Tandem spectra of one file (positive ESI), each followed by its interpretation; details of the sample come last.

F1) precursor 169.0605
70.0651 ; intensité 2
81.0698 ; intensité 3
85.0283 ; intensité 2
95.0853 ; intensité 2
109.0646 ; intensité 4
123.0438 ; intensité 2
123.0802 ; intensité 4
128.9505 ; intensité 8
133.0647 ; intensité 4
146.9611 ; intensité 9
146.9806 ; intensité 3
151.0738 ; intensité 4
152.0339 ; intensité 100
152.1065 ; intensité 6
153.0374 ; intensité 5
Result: The ion is C7H9N2O3+. Estimated probability 0.97. tR 1.0 min.
Fragment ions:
- 152.0339 C7H6NO3+ (NH3 lost)

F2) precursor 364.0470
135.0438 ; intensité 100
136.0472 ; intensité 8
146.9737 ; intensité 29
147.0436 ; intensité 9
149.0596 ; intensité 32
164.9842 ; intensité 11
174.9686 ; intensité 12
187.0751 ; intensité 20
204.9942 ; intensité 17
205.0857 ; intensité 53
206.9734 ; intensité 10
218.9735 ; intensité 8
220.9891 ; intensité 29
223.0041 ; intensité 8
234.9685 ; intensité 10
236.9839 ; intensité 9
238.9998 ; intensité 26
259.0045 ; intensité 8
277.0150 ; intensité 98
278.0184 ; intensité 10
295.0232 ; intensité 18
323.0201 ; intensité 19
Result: No annotation. tR 1.3 min.

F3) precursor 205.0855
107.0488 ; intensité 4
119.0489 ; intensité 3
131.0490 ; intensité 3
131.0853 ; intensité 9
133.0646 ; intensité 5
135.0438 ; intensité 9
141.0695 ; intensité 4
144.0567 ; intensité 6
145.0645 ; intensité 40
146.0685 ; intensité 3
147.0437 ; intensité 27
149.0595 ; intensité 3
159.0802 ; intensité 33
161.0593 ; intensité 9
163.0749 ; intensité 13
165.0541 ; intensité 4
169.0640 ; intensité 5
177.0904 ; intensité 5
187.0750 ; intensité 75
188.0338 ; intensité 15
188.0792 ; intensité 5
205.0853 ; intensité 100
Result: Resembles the [M+H-H2O]+ spectrum of 8-hydroxy-3-(4-oxopentyl)-3,4-dihydroisochromen-1-one (CC(=O)CCCC1Cc2cccc(O)c2C(=O)O1, m/z 231.1016); the precursor differs by -C2H2. 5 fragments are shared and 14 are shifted. Ion formula C12H13O3+. The formula is firmer than the structure. tR 1.4 min.
Fragment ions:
- 205.0853 precursor
- 187.0750 C12H11O2+ (H2O lost)
- 169.0640 C12H9O+ (2 H2O lost)
- 163.0749 C10H11O2+ (C2H2O lost)
- 161.0593 C10H9O2+ (C2H4O lost)
- 159.0802 C11H11O+ (CH2O2 lost)
- 149.0595 C9H9O2+ (C3H4O lost)
- 147.0437 C9H7O2+ (C3H6O lost)
- 145.0645 C10H9O+ (C2H4O2 lost)
- 141.0695 C11H9+ (CH2O2 + H2O lost)
- 135.0438 C8H7O2+ (C4H6O lost)
- 133.0646 C9H9O+ (C3H4O2 lost)
- 131.0853 C10H11+ (C2H2O3 lost)
- 131.0490 C9H7O+ (C3H6O2 lost)
- 119.0489 C8H7O+ (C4H6O2 lost)
- 107.0488 C7H7O+ (C5H6O2 lost)

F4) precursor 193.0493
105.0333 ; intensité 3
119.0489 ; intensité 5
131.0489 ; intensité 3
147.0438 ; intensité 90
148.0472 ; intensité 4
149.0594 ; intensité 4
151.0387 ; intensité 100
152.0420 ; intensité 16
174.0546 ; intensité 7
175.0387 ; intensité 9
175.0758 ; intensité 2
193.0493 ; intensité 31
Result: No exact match. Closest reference: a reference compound, O=C1CCc2ccc(O)cc2O1 ([M+H]+ 165.0546), shifted by +27.9949 (+CO). (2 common, 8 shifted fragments) That gives C10H8O4 ([M+H]+). The formula is firmer than the structure. tR 1.9 min.
Fragment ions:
- 193.0493 precursor
- 175.0387 C10H7O3+ (H2O lost)
- 151.0387 C8H7O3+ (C2H2O lost)
- 149.0594 C9H9O2+ (CO2 lost)
- 147.0438 C9H7O2+ (CH2O2 lost)
- 131.0489 C9H7O+ (CH2O3 lost)
- 119.0489 C8H7O+ (C2H2O3 lost)

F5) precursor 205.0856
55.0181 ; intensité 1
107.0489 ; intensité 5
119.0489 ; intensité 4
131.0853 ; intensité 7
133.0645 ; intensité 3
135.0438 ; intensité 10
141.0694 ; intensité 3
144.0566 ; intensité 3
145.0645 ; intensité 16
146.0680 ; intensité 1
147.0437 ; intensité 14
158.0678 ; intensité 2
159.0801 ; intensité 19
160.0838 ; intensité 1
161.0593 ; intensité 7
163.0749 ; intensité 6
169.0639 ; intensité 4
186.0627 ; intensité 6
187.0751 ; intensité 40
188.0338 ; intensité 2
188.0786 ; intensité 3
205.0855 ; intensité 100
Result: Level 3: related to the [M+H-H2O]+ ion of 8-hydroxy-3-(4-oxopentyl)-3,4-dihydroisochromen-1-one, CC(=O)CCCC1Cc2cccc(O)c2C(=O)O1, with -C2H2 (-26.0157 Da). 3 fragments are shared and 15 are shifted. That gives C12H13O3+. The scaffold is a hypothesis. tR 2.1 min.
Fragment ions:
- 205.0855 precursor
- 187.0751 C12H11O2+ (H2O lost)
- 169.0639 C12H9O+ (2 H2O lost)
- 163.0749 C10H11O2+ (C2H2O lost)
- 161.0593 C10H9O2+ (C2H4O lost)
- 159.0801 C11H11O+ (CH2O2 lost)
- 147.0437 C9H7O2+ (C3H6O lost)
- 145.0645 C10H9O+ (C2H4O2 lost)
- 141.0694 C11H9+ (CH2O2 + H2O lost)
- 135.0438 C8H7O2+ (C4H6O lost)
- 133.0645 C9H9O+ (C3H4O2 lost)
- 131.0853 C10H11+ (C2H2O3 lost)
- 119.0489 C8H7O+ (C4H6O2 lost)
- 107.0489 C7H7O+ (C5H6O2 lost)
- 55.0181 C3H3O+

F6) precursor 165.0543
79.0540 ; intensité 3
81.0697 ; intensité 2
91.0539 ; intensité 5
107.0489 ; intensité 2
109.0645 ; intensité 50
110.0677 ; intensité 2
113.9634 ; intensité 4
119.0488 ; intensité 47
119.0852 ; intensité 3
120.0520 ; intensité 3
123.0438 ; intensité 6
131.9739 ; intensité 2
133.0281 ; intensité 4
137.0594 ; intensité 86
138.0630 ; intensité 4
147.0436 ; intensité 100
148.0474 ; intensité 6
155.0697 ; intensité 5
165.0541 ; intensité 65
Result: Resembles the [M+H-H2O]+ spectrum of Caffeic acid (O=C(O)C=Cc1ccc(O)c(O)c1, m/z 163.0390); the precursor differs by +H2. (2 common, 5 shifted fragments) That gives C9H9O3+. Most simply two more hydrogens (a reduced form), position undetermined. The formula is firmer than the structure. tR 2.2 min.
Fragment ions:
- 165.0541 precursor
- 147.0436 C9H7O2+ (H2O lost)
- 137.0594 C8H9O2+ (CO lost)
- 119.0488 C8H7O+ (CH2O2 lost)
- 109.0645 C7H9O+ (C2O2 lost)
- 107.0489 C7H7O+ (C2H2O2 lost)
- 91.0539 C7H7+ (C2H2O3 lost)
- 81.0697 C6H9+ (C3O3 lost)
- 79.0540 C6H7+ (C3H2O3 lost)

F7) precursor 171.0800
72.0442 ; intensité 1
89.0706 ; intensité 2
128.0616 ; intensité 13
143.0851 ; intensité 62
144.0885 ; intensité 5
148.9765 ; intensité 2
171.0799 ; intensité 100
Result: The ion is C12H11O+. Class: Naphthalenes. Estimated probability 1.00. tR 2.2 min.
Fragment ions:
- 171.0799 precursor
- 143.0851 C11H11+ (CO lost)
- 128.0616 C10H8+•

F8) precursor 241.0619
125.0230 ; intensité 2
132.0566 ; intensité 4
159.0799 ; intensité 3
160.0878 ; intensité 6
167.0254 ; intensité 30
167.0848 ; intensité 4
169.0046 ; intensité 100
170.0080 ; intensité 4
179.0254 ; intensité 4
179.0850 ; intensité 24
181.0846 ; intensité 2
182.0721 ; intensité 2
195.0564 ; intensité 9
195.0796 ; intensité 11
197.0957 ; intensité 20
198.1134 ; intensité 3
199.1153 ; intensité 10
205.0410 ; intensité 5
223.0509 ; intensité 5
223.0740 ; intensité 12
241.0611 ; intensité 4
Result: The ion is C12H14ClO3+. Estimated probability 0.99. tR 2.3 min.
Fragment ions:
- 241.0611 precursor
- 223.0509 C12H12ClO2+ (H2O lost)
- 205.0410 C12H10ClO+ (2 H2O lost)
- 195.0564 C11H12ClO+ (CH2O2 lost)
- 169.0046 C8H6ClO2+ (C4H8O lost)
- 167.0254 C9H8ClO+ (C3H6O2 lost)

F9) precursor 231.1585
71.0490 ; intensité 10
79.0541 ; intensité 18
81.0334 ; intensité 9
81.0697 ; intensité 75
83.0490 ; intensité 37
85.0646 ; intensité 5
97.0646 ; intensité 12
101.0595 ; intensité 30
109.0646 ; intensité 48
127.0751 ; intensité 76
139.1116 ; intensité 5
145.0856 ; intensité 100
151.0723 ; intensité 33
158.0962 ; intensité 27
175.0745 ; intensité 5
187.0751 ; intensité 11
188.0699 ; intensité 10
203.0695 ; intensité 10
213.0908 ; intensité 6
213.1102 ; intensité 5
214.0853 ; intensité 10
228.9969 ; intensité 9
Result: The ion is C12H23O4+. Estimated probability 1.00. tR 2.4 min.
Fragment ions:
- 145.0856 C7H13O3+ (C5H10O lost)
- 139.1116 C9H15O+ (C3H8O3 lost)
- 127.0751 C7H11O2+
- 109.0646 C7H9O+
- 101.0595 C5H9O2+
- 97.0646 C6H9O+
- 85.0646 C5H9O+
- 83.0490 C5H7O+
- 81.0697 C6H9+
- 81.0334 C5H5O+
- 79.0541 C6H7+
- 71.0490 C4H7O+

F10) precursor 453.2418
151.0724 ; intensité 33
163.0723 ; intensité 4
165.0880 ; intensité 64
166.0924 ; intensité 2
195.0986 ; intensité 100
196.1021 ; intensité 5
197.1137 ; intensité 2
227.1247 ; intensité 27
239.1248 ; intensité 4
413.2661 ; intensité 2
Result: No confident match or formula. tR 2.8 min.

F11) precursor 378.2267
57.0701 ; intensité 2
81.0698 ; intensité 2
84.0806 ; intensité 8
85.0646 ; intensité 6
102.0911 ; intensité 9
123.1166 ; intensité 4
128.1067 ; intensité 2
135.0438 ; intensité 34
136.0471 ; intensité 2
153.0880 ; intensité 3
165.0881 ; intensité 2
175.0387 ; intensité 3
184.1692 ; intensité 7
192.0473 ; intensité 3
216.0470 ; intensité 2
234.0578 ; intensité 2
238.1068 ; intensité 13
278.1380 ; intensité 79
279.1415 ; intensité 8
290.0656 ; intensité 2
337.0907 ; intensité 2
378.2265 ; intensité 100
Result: C21H32NO5+; most likely C21H31NO5 as [M+H]+. No structure assigned. Estimated probability 0.97. tR 2.9 min.
Fragment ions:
- 378.2265 precursor
- 278.1380 C15H20NO4+
- 238.1068 C12H16NO4+
- 184.1692 C11H22NO+
- 135.0438 C8H7O2+
- 123.1166 C9H15+
- 102.0911 C5H12NO+
- 85.0646 C5H9O+
- 84.0806 C5H10N+

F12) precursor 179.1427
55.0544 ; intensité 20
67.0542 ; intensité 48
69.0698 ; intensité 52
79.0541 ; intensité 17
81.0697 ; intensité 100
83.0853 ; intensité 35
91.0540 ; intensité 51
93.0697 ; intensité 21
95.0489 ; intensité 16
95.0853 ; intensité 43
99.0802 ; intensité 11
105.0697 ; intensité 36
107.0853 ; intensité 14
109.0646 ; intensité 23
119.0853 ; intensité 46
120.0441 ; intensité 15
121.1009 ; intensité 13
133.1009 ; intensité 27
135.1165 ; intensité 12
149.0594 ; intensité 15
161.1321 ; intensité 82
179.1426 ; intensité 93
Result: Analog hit: 12-Hydroxy lauric acid | O=C(O)CCCCCCCCCCCO | [M+H-2H2O]+ | delta -2.0157 | -H2. 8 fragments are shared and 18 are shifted. That gives C12H19O+. The scaffold is a hypothesis. tR 3.2 min.
Fragment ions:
- 179.1426 precursor
- 161.1321 C12H17+ (H2O lost)
- 135.1165 C10H15+ (C2H4O lost)
- 133.1009 C10H13+ (C2H6O lost)
- 121.1009 C9H13+ (C3H6O lost)
- 119.0853 C9H11+ (C3H8O lost)
- 109.0646 C7H9O+ (C5H10 lost)
- 107.0853 C8H11+ (C4H8O lost)
- 105.0697 C8H9+ (C4H10O lost)
- 99.0802 C6H11O+ (C6H8 lost)
- 95.0853 C7H11+ (C5H8O lost)
- 95.0489 C6H7O+ (C6H12 lost)
- 93.0697 C7H9+ (C5H10O lost)
- 91.0540 C7H7+ (C5H12O lost)
- 83.0853 C6H11+ (C6H8O lost)
- 81.0697 C6H9+ (C6H10O lost)
- 79.0541 C6H7+
- 69.0698 C5H9+
- 67.0542 C5H7+
- 55.0544 C4H7+

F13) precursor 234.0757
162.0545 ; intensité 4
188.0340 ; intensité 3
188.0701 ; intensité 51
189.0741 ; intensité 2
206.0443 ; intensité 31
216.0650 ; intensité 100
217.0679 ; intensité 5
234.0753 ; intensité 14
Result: C12H12NO4+; most likely C12H11NO4 as [M+H]+. No structure assigned. Estimated probability 0.97. tR 3.2 min.
Fragment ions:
- 234.0753 precursor
- 216.0650 C12H10NO3+ (H2O lost)
- 206.0443 C10H8NO4+ (C2H4 lost)
- 188.0701 C11H10NO2+ (CH2O2 lost)
- 162.0545 C9H8NO2+ (C3H4O2 lost)

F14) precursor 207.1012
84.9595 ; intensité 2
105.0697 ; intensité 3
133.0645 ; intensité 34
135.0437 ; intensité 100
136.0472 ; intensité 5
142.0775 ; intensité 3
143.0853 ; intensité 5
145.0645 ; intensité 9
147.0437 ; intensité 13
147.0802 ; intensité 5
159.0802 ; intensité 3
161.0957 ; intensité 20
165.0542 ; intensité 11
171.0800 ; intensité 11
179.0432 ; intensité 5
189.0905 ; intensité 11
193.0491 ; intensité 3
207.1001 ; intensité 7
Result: Level 3: related to the [M+H]+ ion of 8-hydroxy-3-[(2S)-2-hydroxypropyl]-6-methoxyisochromen-1-one, COc1cc(O)c2c(=O)oc(CC(C)O)cc2c1, with -CO2 (-43.9898 Da). 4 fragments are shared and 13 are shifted. That gives C12H14O3 ([M+H]+). The formula is firmer than the structure. tR 3.3 min.
Fragment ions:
- 207.1001 precursor
- 189.0905 C12H13O2+ (H2O lost)
- 171.0800 C12H11O+ (2 H2O lost)
- 161.0957 C11H13O+ (CH2O2 lost)
- 147.0802 C10H11O+ (C2H4O2 lost)
- 147.0437 C9H7O2+ (C3H8O lost)
- 145.0645 C10H9O+ (C2H6O2 lost)
- 143.0853 C11H11+ (CH2O2 + H2O lost)
- 135.0437 C8H7O2+ (C4H8O lost)
- 133.0645 C9H9O+ (C3H6O2 lost)
- 105.0697 C8H9+

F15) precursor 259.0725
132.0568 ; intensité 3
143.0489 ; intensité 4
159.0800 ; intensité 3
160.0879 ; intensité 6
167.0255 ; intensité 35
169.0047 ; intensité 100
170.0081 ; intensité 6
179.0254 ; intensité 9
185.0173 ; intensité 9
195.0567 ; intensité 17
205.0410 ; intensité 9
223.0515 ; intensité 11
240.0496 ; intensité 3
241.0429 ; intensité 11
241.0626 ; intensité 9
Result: C12H16ClO4+; most likely C12H15ClO4 as [M+H]+. No structure assigned. Estimated probability 0.97. tR 3.3 min.
Fragment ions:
- 241.0626 C12H14ClO3+ (H2O lost)
- 223.0515 C12H12ClO2+ (2 H2O lost)
- 205.0410 C12H10ClO+ (3 H2O lost)
- 195.0567 C11H12ClO+ (CH2O2 + H2O lost)
- 179.0254 C10H8ClO+ (C2H8O3 lost)
- 169.0047 C8H6ClO2+ (C4H10O2 lost)
- 167.0255 C9H8ClO+ (C3H8O3 lost)
Possible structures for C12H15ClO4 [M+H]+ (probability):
- CC(O)C(O)CC1OCc2c1ccc(Cl)c2O (in silico) 0.13
- not listed 0.87

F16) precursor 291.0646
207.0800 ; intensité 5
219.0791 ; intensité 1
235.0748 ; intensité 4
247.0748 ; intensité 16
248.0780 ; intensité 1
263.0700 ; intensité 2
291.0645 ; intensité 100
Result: C18H11O4+; most likely C18H10O4 as [M+H]+. No structure assigned. Estimated probability 0.99. tR 3.4 min.
Fragment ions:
- 291.0645 precursor
- 263.0700 C17H11O3+ (CO lost)
- 247.0748 C17H11O2+ (CO2 lost)
- 235.0748 C16H11O2+ (C2O2 lost)
- 207.0800 C15H11O+ (C3O3 lost)
Possible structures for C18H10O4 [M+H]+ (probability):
- 8-(2-oxochromen-8-yl)chromen-2-one, O=c1ccc2cccc(-c3cccc4ccc(=O)oc34)c2o1 0.21
- 3-(2-oxochromen-4-yl)chromen-2-one, O=c1cc(-c2cc3ccccc3oc2=O)c2ccccc2o1 0.11
- 4-phenylpyrano[3,2-c]isochromene-2,6-dione, O=c1cc(-c2ccccc2)c2oc(=O)c3ccccc3c2o1 0.04
- 3-(2-oxochromen-6-yl)chromen-2-one, O=c1ccc2cc(-c3cc4ccccc4oc3=O)ccc2o1 0.04
- not listed 0.60

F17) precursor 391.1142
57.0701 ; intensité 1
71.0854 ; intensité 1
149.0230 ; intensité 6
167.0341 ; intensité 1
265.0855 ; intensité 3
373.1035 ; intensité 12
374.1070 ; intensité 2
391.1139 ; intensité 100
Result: C21H20NaO6+; most likely C21H20O6 as [M+Na]+. No structure assigned. Estimated probability 0.97. tR 3.4 min.
Fragment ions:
- 391.1139 precursor
- 373.1035 C21H18NaO5+ (H2O lost)
- 265.0855 C17H13O3+
- 167.0341 C8H7O4+
- 149.0230 C8H5O3+
- 71.0854 C5H11+
- 57.0701 C4H9+

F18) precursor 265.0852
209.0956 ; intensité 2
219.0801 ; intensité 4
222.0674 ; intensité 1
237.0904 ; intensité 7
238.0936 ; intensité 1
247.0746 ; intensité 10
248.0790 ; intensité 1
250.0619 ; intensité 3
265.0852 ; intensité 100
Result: The ion is C17H13O3+. Estimated probability 1.00. tR 3.4 min.
Fragment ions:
- 265.0852 precursor
- 250.0619 C16H10O3+•
- 247.0746 C17H11O2+ (H2O lost)
- 237.0904 C16H13O2+ (CO lost)
- 219.0801 C16H11O+ (CH2O2 lost)
- 209.0956 C15H13O+ (C2O2 lost)

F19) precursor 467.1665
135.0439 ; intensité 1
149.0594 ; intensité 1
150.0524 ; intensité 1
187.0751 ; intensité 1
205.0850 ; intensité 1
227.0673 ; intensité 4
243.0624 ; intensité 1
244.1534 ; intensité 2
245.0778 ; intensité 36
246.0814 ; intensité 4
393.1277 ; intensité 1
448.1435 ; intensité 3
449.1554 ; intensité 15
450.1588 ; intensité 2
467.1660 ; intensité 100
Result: The ion is C24H28NaO8+. Estimated probability 0.94. tR 3.4 min.
Fragment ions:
- 467.1660 precursor
- 449.1554 C24H26NaO7+ (H2O lost)
- 245.0778 C12H14NaO4+
- 227.0673 C12H12NaO3+

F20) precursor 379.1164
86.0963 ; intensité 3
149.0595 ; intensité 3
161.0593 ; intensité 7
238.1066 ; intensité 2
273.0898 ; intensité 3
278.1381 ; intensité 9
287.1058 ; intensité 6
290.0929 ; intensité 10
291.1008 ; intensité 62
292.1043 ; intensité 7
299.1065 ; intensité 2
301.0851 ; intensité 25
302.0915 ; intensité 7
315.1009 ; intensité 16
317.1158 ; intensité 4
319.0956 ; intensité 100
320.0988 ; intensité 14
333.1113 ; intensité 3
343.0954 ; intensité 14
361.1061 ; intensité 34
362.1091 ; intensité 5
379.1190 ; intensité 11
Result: The ion is C22H19O6+. Estimated probability 1.00. tR 3.4 min.
Fragment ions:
- 379.1190 precursor
- 361.1061 C22H17O5+ (H2O lost)
- 343.0954 C22H15O4+ (2 H2O lost)
- 319.0956 C20H15O4+ (C2H4O2 lost)
- 315.1009 C21H15O3+ (CH2O2 + H2O lost)
- 301.0851 C20H13O3+ (C2H6O3 lost)
- 291.1008 C19H15O3+ (C3H4O3 lost)
- 290.0929 C19H14O3+•
- 287.1058 C20H15O2+ (C2H4O4 lost)
- 161.0593 C10H9O2+

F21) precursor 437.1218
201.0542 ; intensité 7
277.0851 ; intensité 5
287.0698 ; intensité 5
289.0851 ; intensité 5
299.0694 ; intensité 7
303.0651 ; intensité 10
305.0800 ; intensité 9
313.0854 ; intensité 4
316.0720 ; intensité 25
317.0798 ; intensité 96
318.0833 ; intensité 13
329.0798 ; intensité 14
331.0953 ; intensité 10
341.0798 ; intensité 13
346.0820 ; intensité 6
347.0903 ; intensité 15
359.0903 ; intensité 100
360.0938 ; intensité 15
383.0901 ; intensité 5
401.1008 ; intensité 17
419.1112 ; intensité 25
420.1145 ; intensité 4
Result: The ion is C24H21O8+. Estimated probability 0.99. tR 3.5 min.
Fragment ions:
- 419.1112 C24H19O7+ (H2O lost)
- 401.1008 C24H17O6+ (2 H2O lost)
- 383.0901 C24H15O5+ (3 H2O lost)
- 359.0903 C22H15O5+ (C2H6O3 lost)
- 347.0903 C21H15O5+ (C3H6O3 lost)
- 341.0798 C22H13O4+ (C2H8O4 lost)
- 331.0953 C21H15O4+
- 329.0798 C21H13O4+
- 317.0798 C20H13O4+
- 316.0720 C20H12O4+•
- 313.0854 C21H13O3+
- 305.0800 C19H13O4+
- 303.0651 C19H11O4+
- 299.0694 C20H11O3+
- 289.0851 C19H13O3+
- 287.0698 C19H11O3+
- 277.0851 C18H13O3+
- 201.0542 C12H9O3+

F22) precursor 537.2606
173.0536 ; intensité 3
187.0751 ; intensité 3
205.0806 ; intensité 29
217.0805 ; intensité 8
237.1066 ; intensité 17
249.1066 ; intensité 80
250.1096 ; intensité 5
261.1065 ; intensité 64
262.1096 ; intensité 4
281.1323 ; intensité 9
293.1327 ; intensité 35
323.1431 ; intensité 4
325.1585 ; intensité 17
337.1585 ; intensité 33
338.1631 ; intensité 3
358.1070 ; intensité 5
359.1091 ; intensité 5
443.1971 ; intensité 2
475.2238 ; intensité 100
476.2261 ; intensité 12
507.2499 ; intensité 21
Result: No annotation. tR 3.5 min.

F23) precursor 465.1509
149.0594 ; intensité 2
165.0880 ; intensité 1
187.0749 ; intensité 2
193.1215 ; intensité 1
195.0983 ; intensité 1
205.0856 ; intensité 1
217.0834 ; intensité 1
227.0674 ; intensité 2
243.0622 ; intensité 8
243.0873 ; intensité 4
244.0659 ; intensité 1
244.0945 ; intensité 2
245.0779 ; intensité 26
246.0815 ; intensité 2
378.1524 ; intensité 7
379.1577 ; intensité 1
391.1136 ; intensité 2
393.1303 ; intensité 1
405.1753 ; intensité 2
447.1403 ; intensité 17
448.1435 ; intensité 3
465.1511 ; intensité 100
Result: C24H26NaO8+; most likely C24H26O8 as [M+Na]+. No structure assigned. Estimated probability 0.95. tR 3.5 min.
Fragment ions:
- 465.1511 precursor
- 447.1403 C24H24NaO7+ (H2O lost)
- 393.1303 C21H22NaO6+ (C3H4O2 lost)
- 391.1136 C21H20NaO6+ (C3H6O2 lost)
- 245.0779 C12H14NaO4+
- 243.0622 C12H12NaO4+
- 227.0674 C12H12NaO3+
- 217.0834 C11H14NaO3+
- 187.0749 C12H11O2+
- 165.0880 C8H14NaO2+
- 149.0594 C9H9O2+

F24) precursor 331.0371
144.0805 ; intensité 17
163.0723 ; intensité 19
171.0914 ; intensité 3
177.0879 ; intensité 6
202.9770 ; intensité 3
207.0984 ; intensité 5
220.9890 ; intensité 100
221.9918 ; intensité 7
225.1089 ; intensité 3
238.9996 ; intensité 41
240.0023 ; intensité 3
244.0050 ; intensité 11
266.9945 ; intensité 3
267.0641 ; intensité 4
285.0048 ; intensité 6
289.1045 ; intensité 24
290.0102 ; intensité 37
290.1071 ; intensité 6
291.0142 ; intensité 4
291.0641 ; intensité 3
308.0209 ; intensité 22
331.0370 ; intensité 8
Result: Unassigned. tR 3.5 min.

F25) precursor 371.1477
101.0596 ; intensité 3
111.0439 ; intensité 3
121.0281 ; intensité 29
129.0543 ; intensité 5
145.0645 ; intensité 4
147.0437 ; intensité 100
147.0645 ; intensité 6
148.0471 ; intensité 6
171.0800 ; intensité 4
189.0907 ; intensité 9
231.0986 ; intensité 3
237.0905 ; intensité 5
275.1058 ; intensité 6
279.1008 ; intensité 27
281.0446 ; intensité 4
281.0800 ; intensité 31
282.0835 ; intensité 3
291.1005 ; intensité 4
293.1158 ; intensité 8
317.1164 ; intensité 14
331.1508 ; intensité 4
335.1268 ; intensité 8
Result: The ion is C21H23O6+. Another ion of the same compound would help confirm this. Estimated probability 0.95. tR 3.5 min.
Fragment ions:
- 335.1268 C21H19O4+ (2 H2O lost)
- 317.1164 C21H17O3+ (3 H2O lost)
- 293.1158 C19H17O3+ (C2H6O3 lost)
- 291.1005 C19H15O3+ (C2H8O3 lost)
- 281.0800 C17H13O4+ (C4H10O2 lost)
- 279.1008 C18H15O3+ (C3H8O3 lost)
- 275.1058 C19H15O2+ (C2H8O4 lost)
- 237.0905 C16H13O2+
- 189.0907 C12H13O2+
- 147.0645 C6H11O4+
- 147.0437 C9H7O2+
- 129.0543 C6H9O3+
- 121.0281 C7H5O2+

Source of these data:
Species: Alternaria
Mass spectrometer: Q Exactive
Preparation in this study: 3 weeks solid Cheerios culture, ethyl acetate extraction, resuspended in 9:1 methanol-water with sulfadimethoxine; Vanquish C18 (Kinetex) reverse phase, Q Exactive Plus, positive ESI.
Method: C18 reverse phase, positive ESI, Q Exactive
Time: 3 weeks
Extract: ethyl acetate
Material: fungal culture extract
Project: Chemical and Genetic Fungal Diversity
Tags: LCMS, ALTERNARIA
